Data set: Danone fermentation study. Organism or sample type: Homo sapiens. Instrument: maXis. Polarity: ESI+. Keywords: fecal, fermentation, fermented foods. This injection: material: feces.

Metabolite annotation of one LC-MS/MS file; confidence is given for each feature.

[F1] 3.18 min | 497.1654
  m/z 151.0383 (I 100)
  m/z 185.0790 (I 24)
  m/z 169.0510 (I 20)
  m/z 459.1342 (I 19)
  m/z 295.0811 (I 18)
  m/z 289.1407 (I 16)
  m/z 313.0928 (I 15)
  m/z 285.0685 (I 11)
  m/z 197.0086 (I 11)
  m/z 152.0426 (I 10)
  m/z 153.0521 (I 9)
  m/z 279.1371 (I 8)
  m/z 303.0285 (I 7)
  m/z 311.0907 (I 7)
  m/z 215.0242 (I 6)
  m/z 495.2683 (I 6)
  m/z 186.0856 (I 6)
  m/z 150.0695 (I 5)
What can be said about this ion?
C23H29O12+; most likely C23H28O12 as [M+H]+. No structure assigned. Confidence 0.96.
Peaks:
- 313.0928 = C14H17O8+
- 295.0811 = C14H15O7+
- 279.1371 = C19H19O2+
- 197.0086 = C8H5O6+
- 151.0383 = C8H7O3+
Ranked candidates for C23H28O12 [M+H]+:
- COc1cc(C(=O)OCC2OC(Oc3cc(OC)c(OC)c(OC)c3)C(O)C(O)C2O)ccc1O, p=0.45
- none of these, p=0.55

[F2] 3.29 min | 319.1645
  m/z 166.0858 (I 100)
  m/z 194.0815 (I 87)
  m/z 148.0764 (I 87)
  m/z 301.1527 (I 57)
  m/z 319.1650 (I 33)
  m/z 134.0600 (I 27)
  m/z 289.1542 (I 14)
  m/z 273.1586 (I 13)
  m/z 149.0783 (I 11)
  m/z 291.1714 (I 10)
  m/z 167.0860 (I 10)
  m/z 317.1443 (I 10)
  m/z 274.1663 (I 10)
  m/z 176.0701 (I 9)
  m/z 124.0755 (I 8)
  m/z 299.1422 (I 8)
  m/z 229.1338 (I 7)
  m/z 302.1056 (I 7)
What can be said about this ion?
C17H23N2O4+; most likely C17H22N2O4 as [M+H]+. No structure assigned. Confidence 0.93.
Peaks:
- 319.1650 = C17H23N2O4+ precursor
- 301.1527 = C17H21N2O3+
- 291.1714 = C16H23N2O3+
- 289.1542 = C16H21N2O3+
- 273.1586 = C16H21N2O2+
- 229.1338 = C14H17N2O+
- 194.0815 = C10H12NO3+
- 176.0701 = C10H10NO2+
- 167.0860 = C13H11+
- 166.0858 = C9H12NO2+
- 148.0764 = C9H10NO+
- 134.0600 = C8H8NO+
- 124.0755 = C7H10NO+

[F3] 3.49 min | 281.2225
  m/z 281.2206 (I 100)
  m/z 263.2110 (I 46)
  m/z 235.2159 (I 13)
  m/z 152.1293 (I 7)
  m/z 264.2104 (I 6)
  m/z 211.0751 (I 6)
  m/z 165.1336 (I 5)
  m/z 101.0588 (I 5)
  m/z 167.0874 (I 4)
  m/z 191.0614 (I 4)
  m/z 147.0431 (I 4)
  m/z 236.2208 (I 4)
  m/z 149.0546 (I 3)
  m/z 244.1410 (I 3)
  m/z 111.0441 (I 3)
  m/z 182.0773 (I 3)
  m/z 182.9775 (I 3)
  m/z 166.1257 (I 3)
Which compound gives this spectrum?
Ion formula C16H29N2O2+; adduct and structure open. Confidence 0.98.
Peaks:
- 281.2206 = C16H29N2O2+ precursor
- 263.2110 = C16H27N2O+
- 235.2159 = C15H27N2+
- 147.0431 = C9H7O2+
- 111.0441 = C6H7O2+
- 101.0588 = C5H9O2+

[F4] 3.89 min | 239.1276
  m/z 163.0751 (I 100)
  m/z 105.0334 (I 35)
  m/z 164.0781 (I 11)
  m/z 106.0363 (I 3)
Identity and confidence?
C13H19O4+; most likely C13H18O4 as [M+H]+. No structure assigned. Class: Benzene and substituted derivatives. Confidence 1.00.
Peaks:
- 163.0751 = C10H11O2+
- 105.0334 = C7H5O+
Ranked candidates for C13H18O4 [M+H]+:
- 1-(2-hydroxypropoxy)propan-2-yl benzoate, CC(O)COCC(C)OC(=O)c1ccccc1, p=0.30
- 3-(3-hydroxypropoxy)propyl benzoate, O=C(OCCCOCCCO)c1ccccc1, p=0.12
- 2-(2-hydroxypropoxy)propyl benzoate, CC(O)COC(C)COC(=O)c1ccccc1, p=0.06
- 1-(1-hydroxypropan-2-yloxy)propan-2-yl benzoate, CC(CO)OCC(C)OC(=O)c1ccccc1, p=0.06
- 2-(1-hydroxypropan-2-yloxy)propyl benzoate, CC(CO)OC(C)COC(=O)c1ccccc1, p=0.03
- none of these, p=0.43

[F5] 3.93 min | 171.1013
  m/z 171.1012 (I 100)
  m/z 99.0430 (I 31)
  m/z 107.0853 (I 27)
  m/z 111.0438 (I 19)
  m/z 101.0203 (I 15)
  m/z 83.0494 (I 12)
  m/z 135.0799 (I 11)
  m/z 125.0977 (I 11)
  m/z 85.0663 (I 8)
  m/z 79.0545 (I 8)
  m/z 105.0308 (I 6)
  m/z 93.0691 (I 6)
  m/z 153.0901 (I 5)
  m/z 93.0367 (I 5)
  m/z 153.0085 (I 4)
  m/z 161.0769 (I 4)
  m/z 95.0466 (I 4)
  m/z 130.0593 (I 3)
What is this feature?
C9H15O3+; most likely C9H14O3 as [M+H]+. No structure assigned. Confidence 0.91.
Peaks:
- 171.1012 = C9H15O3+ precursor
- 153.0901 = C9H13O2+
- 135.0799 = C9H11O+
- 111.0438 = C6H7O2+
- 107.0853 = C8H11+
- 99.0430 = C5H7O2+
- 93.0691 = C7H9+
- 83.0494 = C5H7O+
- 79.0545 = C6H7+

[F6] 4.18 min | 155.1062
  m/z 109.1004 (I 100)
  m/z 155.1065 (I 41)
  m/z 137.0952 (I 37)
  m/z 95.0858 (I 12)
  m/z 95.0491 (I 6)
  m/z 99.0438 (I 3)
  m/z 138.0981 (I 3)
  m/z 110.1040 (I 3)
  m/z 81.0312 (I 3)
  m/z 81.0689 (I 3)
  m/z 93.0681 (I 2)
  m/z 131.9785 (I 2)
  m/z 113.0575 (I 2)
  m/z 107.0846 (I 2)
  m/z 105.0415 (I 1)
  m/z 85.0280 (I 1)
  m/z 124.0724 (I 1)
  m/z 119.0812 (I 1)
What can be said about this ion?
C9H15O2+; most likely C9H14O2 as [M+H]+. No structure assigned. Confidence 0.98.
Peaks:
- 155.1065 = C9H15O2+ precursor
- 137.0952 = C9H13O+
- 109.1004 = C8H13+
- 95.0858 = C7H11+
- 95.0491 = C6H7O+
Ranked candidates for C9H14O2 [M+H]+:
- 2-nonen-4-olide, CCCCCC1C=CC(=O)O1, p=0.43
- 2-butan-2-yl-2,3-dihydropyran-6-one, CCC(C)C1CC=CC(=O)O1, p=0.05
- 2-butyl-3-methyl-2H-furan-5-one, CCCCC1OC(=O)C=C1C, p=0.03
- none of these, p=0.49

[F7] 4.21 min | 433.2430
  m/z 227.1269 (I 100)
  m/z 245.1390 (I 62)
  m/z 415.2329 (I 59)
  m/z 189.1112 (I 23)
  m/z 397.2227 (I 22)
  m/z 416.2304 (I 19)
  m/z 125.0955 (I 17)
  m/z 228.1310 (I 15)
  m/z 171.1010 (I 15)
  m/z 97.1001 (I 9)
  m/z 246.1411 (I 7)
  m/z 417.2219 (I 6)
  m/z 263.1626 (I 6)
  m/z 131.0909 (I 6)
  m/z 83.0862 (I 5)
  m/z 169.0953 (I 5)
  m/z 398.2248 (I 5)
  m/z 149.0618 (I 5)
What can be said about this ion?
Tentative composition C21H37O9+.
Peaks:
- 415.2329 = C21H35O8+
- 397.2227 = C21H33O7+
- 245.1390 = C12H21O5+
- 227.1269 = C12H19O4+
- 189.1112 = C9H17O4+
- 171.1010 = C9H15O3+
- 125.0955 = C8H13O+
- 97.1001 = C7H13+
- 83.0862 = C6H11+

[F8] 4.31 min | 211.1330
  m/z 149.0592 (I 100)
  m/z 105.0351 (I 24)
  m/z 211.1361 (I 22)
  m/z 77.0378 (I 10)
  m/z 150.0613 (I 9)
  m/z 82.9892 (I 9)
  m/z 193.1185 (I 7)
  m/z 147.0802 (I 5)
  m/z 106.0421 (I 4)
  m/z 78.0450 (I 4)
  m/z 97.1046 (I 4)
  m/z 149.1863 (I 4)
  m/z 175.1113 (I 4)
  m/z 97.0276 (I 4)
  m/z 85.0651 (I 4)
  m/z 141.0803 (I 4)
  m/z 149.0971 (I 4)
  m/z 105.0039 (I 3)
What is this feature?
Ion formula C12H19O3+; adduct and structure open. Confidence 0.97.
Peaks:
- 149.0592 = C9H9O2+
- 147.0802 = C10H11O+
- 77.0378 = C6H5+

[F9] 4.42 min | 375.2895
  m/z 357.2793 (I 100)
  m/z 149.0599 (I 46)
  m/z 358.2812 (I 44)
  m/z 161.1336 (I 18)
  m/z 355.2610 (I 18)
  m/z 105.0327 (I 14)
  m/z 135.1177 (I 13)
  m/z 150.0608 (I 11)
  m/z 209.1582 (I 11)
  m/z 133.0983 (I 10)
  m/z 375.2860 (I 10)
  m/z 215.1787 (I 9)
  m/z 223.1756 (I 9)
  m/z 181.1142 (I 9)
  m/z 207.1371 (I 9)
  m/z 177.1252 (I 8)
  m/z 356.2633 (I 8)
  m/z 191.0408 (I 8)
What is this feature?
Ion formula C24H39O3+; adduct and structure open. Class: Steroids and steroid derivatives. Confidence 1.00.
Peaks:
- 375.2860 = C24H39O3+ precursor
- 357.2793 = C24H37O2+
- 215.1787 = C16H23+
- 207.1371 = C13H19O2+
- 149.0599 = C9H9O2+
- 105.0327 = C7H5O+

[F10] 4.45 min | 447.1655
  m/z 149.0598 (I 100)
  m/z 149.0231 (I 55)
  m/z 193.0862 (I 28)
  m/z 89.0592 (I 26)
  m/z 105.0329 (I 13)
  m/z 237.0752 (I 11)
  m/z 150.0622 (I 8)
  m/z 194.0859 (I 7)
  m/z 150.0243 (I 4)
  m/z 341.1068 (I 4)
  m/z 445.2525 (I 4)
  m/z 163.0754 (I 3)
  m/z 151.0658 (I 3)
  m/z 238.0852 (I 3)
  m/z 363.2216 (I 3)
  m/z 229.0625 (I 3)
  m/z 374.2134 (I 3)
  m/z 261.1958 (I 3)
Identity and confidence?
C23H27O9+; most likely C23H26O9 as [M+H]+. No structure assigned. Class: Benzene and substituted derivatives. Confidence 0.92.
Peaks:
- 237.0752 = C12H13O5+
- 193.0862 = C11H13O3+
- 149.0598 = C9H9O2+
- 149.0231 = C8H5O3+
- 105.0329 = C7H5O+
- 89.0592 = C4H9O2+
Ranked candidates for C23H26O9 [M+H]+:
- O=C(OCCOCCOC(=O)c1ccccc1C(=O)OCCOCCO)c1ccccc1 (in silico), p=0.22
- none of these, p=0.78

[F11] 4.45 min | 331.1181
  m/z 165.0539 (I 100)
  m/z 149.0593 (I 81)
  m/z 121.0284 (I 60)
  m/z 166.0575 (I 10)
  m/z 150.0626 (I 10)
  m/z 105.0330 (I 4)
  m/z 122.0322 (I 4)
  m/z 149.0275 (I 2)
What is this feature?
C18H19O6+; most likely C18H18O6 as [M+H]+. No structure assigned. Class: Benzene and substituted derivatives. Confidence 0.96.
Peaks:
- 165.0539 = C9H9O3+
- 149.0593 = C9H9O2+
- 121.0284 = C7H5O2+
Ranked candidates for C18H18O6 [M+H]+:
- O=C(OCCOCCOC(=O)c1ccc(O)cc1)c1ccccc1 (in silico), p=0.15
- O=C(OCCOCCOC(=O)c1ccccc1O)c1ccccc1 (in silico), p=0.03
- none of these, p=0.82

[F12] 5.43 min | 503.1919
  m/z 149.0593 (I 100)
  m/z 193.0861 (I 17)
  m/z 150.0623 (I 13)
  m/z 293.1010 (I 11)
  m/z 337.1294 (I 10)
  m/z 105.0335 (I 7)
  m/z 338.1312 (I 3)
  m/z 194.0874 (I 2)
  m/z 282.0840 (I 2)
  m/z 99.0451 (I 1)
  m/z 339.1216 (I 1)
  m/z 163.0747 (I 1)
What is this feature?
C26H31O10+; most likely C26H30O10 as [M+H]+. No structure assigned. Class: Benzene and substituted derivatives. Confidence 0.99.
Peaks:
- 337.1294 = C17H21O7+
- 293.1010 = C15H17O6+
- 193.0861 = C11H13O3+
- 149.0593 = C9H9O2+
- 105.0335 = C7H5O+
Ranked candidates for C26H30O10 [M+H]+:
- O=C(CCC(=O)OCCOCCOC(=O)c1ccccc1)OCCOCCOC(=O)c1ccccc1 (in silico), p=0.22
- none of these, p=0.78

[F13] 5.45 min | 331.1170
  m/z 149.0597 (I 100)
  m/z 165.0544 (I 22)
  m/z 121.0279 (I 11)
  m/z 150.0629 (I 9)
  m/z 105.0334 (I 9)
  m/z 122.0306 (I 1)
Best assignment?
C18H19O6+; most likely C18H18O6 as [M+H]+. No structure assigned. Class: Benzene and substituted derivatives. Confidence 1.00.
Peaks:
- 165.0544 = C9H9O3+
- 149.0597 = C9H9O2+
- 121.0279 = C7H5O2+
- 105.0334 = C7H5O+
Ranked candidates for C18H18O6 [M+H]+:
- O=C(OCCOCCOC(=O)c1ccc(O)cc1)c1ccccc1 (in silico), p=0.17
- O=C(OCCOCCOC(=O)c1ccccc1O)c1ccccc1 (in silico), p=0.06
- none of these, p=0.77

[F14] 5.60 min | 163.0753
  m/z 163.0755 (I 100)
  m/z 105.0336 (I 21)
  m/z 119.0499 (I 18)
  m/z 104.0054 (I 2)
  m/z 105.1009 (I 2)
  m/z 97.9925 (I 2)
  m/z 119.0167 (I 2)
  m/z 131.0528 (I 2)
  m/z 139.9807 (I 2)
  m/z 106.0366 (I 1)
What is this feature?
C10H11O2+; most likely C10H10O2 as [M+H]+. No structure assigned. Confidence 0.96.
Peaks:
- 163.0755 = C10H11O2+ precursor
- 119.0499 = C8H7O+
- 105.0336 = C7H5O+
Ranked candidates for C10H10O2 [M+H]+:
- Benzoylacetone, CC(=O)CC(=O)c1ccccc1, p=0.30
- Allyl benzoate, C=CCOC(=O)c1ccccc1, p=0.07
- none of these, p=0.63

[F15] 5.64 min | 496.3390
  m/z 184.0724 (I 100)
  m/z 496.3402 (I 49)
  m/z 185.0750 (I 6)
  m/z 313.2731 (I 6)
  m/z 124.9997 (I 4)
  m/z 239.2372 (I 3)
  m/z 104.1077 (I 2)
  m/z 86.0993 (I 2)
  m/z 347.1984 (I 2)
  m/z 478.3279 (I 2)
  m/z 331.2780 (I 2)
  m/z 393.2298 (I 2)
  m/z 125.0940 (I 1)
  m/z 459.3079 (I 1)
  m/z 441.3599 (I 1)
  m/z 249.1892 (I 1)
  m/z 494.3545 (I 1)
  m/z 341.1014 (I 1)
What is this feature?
Ion formula C24H51NO7P+; adduct and structure open. Class: Glycerophospholipids. Confidence 0.99.
Peaks:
- 496.3402 = C24H51NO7P+ precursor
- 313.2731 = C19H37O3+
- 184.0724 = C5H15NO4P+

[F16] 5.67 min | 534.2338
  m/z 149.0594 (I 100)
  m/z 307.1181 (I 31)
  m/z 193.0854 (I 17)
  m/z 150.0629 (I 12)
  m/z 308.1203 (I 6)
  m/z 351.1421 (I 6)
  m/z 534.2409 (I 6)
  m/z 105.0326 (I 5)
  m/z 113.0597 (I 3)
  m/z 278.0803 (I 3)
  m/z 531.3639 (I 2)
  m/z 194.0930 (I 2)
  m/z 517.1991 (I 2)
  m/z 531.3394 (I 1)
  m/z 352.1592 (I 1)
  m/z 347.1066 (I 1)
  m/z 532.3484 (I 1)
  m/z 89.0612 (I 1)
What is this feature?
C27H36NO10+; most likely C27H32O10 as [M+NH4]+. No structure assigned. Class: Benzene and substituted derivatives. Confidence 0.98.
Peaks:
- 351.1421 = C18H23O7+
- 307.1181 = C16H19O6+
- 193.0854 = C11H13O3+
- 149.0594 = C9H9O2+
- 105.0326 = C7H5O+
Ranked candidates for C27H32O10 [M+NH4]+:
- O=C(CCCC(=O)OCCOCCOC(=O)c1ccccc1)OCCOCCOC(=O)c1ccccc1 (in silico), p=0.20
- none of these, p=0.80

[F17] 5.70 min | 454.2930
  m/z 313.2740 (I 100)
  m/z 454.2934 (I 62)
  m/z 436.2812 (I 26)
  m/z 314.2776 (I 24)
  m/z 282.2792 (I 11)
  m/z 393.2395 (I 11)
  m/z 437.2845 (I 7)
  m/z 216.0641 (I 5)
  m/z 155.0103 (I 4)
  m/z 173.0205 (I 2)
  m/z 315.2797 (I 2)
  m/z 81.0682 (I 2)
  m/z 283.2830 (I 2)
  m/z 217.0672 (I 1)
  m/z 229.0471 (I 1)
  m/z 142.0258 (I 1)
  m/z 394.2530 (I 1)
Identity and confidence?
LPE 16:0, C21H44NO7P, [M+H]+; lysophosphatidylethanolamine by its class-specific fragments. Branching and the place of the chain on the backbone are not determined.
Peaks:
- 454.2934 = C21H45NO7P+ precursor
- 436.2812 = C21H43NO6P+
- 393.2395 = C19H38O6P+
- 313.2740 = C19H37O3+
- 282.2792 = C18H36NO+

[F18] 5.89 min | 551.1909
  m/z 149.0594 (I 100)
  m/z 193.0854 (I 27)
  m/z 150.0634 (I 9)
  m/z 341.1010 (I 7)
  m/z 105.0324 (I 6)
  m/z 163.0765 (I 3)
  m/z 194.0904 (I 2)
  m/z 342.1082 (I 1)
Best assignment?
C30H31O10+; most likely C30H30O10 as [M+H]+. No structure assigned. Class: Benzene and substituted derivatives. Confidence 0.98.
Peaks:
- 341.1010 = C19H17O6+
- 193.0854 = C11H13O3+
- 149.0594 = C9H9O2+
- 105.0324 = C7H5O+
Ranked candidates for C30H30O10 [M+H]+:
- O=C(OCCOCCOC(=O)c1ccccc1C(=O)OCCOCCOC(=O)c1ccccc1)c1ccccc1 (in silico), p=0.22
- none of these, p=0.78

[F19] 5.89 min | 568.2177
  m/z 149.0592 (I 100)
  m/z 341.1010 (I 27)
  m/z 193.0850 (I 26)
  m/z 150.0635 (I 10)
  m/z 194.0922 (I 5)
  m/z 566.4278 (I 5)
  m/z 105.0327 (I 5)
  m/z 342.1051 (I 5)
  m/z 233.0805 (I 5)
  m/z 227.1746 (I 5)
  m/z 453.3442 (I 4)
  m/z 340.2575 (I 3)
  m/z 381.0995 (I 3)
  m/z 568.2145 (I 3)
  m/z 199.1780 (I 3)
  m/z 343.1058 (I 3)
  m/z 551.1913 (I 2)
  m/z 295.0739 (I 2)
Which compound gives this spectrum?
C30H34NO10+; most likely C30H30O10 as [M+NH4]+. No structure assigned. Class: Benzene and substituted derivatives. Confidence 0.99.
Peaks:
- 568.2145 = C30H34NO10+ precursor
- 341.1010 = C19H17O6+
- 233.0805 = C13H13O4+
- 193.0850 = C11H13O3+
- 149.0592 = C9H9O2+
- 105.0327 = C7H5O+
Ranked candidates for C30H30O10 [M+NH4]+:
- O=C(OCCOCCOC(=O)c1ccccc1C(=O)OCCOCCOC(=O)c1ccccc1)c1ccccc1 (in silico), p=0.15
- O=C(OCCOCCOC(=O)c1ccc(C(=O)OCCOCCOC(=O)c2ccccc2)cc1)c1ccccc1 (in silico), p=0.06
- none of these, p=0.79

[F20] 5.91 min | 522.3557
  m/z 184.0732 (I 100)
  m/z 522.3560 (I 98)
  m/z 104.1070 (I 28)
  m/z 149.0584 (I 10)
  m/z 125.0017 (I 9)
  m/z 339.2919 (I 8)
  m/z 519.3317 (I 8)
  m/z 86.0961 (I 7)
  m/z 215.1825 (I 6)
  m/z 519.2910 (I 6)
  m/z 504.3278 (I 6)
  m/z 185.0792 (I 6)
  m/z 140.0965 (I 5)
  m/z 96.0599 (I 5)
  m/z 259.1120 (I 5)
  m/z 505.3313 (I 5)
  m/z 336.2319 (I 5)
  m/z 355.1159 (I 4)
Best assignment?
[M+H]+ of LPC 18:1, C26H52NO7P (rule-based lipid annotation). The chain is known only by its carbons and double bonds.
Peaks:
- 522.3560 = C26H53NO7P+ precursor
- 184.0732 = C5H15NO4P+
- 104.1070 = C5H14NO+
- 86.0961 = C5H12N+
